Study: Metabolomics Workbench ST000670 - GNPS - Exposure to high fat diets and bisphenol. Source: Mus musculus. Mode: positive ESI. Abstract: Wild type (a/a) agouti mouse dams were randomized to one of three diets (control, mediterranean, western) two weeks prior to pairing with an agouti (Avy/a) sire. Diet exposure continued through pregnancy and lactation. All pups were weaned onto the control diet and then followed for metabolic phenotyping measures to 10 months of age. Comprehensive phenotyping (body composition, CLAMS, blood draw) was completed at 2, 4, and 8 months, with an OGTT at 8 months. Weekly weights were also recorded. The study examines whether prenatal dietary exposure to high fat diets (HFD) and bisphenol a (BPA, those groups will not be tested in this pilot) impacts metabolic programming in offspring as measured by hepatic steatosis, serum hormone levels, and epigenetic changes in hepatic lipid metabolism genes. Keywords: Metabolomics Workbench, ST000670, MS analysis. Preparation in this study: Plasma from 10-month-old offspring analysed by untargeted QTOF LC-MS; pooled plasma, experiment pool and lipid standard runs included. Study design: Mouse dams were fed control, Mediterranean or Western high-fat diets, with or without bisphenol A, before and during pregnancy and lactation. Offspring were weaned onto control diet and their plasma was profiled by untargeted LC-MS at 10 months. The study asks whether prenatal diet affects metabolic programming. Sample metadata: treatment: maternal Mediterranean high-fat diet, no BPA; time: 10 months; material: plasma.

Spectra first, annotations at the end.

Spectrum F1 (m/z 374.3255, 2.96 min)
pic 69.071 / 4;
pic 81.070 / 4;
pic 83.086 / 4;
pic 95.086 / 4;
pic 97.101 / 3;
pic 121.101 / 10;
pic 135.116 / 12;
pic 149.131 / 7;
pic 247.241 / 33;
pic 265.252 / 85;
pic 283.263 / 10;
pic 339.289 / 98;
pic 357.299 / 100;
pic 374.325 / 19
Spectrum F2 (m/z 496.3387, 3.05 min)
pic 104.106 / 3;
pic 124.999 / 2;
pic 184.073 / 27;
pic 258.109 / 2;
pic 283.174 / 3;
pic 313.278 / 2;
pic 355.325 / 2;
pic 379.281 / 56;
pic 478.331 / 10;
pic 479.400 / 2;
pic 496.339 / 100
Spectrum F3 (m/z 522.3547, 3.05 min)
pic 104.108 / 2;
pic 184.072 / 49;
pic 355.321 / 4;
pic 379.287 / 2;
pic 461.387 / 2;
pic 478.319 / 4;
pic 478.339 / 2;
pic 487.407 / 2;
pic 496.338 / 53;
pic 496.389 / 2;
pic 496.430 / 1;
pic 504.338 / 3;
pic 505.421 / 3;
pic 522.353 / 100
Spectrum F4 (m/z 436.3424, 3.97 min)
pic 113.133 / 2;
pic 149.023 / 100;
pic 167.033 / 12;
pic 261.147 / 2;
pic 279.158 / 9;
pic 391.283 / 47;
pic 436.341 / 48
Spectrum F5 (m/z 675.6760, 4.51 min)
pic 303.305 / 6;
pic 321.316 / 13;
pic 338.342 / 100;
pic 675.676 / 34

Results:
F1 (374.3255): Lipid MG 18:1 (C21H40O4, [M+NH4]+); chains and positions are not fixed.
Peak assignments: 83.086 = C6H11+; 95.086 = C7H11+; 121.101 = C9H13+; 135.116 = C10H15+; 149.131 = C11H17+; 247.241 = C18H31+; 265.252 = C18H33O+; 283.263 = C18H35O2+; 339.289 = C21H39O3+; 357.299 = C21H41O4+; 374.325 = C21H44NO4+ precursor
F2 (496.3387): [M+H]+ of LPC 16:0, C24H50NO7P (rule-based lipid annotation). Possibly an in-source product of F3.
Peak assignments: 104.106 = C5H14NO+; 184.073 = C5H15NO4P+; 478.331 = C24H49NO6P+; 496.339 = C24H51NO7P+ precursor
F3 (522.3547): LPC 18:1, C26H52NO7P, [M+H]+; lysophosphatidylcholine by its class-specific fragments.
Peak assignments: 104.108 = C5H14NO+; 184.072 = C5H15NO4P+; 355.321 = C22H43O3+; 379.287 = C23H39O4+; 496.338 = C24H51NO7P+; 522.353 = C26H53NO7P+ precursor
F4 (436.3424): Likely formula C26H42O4 ([M+NH4]+, ion C26H46NO4+). Likely class: Benzene and substituted derivatives. Confidence 0.94.
Peak assignments: 149.023 = C8H5O3+; 167.033 = C8H7O4+; 279.158 = C16H23O4+; 391.283 = C24H39O4+; 436.341 = C26H46NO4+ precursor
F5 (675.6760): The ion is C44H87N2O2+. Likely class: Fatty Acyls. Confidence 0.98.
Peak assignments: 303.305 = C22H39+; 321.316 = C22H41O+; 338.342 = C22H44NO+; 675.676 = C44H87N2O2+ precursor
